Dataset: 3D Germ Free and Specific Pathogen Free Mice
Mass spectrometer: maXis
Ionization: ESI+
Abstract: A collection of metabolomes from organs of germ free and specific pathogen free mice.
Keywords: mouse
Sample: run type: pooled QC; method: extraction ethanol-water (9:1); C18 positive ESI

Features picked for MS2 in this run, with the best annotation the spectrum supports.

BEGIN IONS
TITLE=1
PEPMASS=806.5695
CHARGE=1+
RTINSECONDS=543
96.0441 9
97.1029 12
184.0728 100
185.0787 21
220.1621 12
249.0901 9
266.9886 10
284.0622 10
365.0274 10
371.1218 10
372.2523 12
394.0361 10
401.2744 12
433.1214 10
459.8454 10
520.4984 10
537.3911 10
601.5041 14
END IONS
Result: [M+H]+ of PC 38:6, C46H80NO8P (rule-based lipid annotation).

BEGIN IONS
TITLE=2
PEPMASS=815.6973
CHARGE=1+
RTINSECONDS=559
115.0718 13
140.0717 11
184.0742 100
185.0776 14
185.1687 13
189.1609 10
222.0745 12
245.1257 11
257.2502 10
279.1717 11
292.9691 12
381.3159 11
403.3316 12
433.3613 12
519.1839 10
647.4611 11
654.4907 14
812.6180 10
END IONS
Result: sphingomyelin; SM 42:1;O2; C47H95N2O6P; [M+H]+.

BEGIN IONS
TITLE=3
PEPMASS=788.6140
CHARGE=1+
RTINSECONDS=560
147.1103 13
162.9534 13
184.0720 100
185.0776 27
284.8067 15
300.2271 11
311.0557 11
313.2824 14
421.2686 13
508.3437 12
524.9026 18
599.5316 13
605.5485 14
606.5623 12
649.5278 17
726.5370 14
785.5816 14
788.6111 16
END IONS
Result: Lipid: PC 36:1 (C44H86NO8P, [M+H]+).

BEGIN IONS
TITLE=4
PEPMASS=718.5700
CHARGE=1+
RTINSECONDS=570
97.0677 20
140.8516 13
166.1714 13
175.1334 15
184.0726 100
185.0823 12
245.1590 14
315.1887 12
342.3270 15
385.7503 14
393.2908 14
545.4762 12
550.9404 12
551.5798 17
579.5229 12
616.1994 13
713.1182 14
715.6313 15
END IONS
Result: Peaks explained: 184.0726 C5H15NO4P+, 175.1334 C9H19O3+. ether phosphatidylcholine; PC O-32:1; C40H80NO7P; [M+H]+.

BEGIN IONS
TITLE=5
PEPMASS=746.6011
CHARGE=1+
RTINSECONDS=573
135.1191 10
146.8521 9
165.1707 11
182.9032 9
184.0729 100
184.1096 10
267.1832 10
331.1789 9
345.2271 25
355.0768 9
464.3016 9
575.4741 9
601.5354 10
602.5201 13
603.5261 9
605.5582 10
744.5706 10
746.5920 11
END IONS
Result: Peaks explained: 184.1096 C6H19NO3P+, 184.0729 C5H15NO4P+. ether phosphatidylcholine; PC O-34:1; C42H84NO7P; [M+H]+.
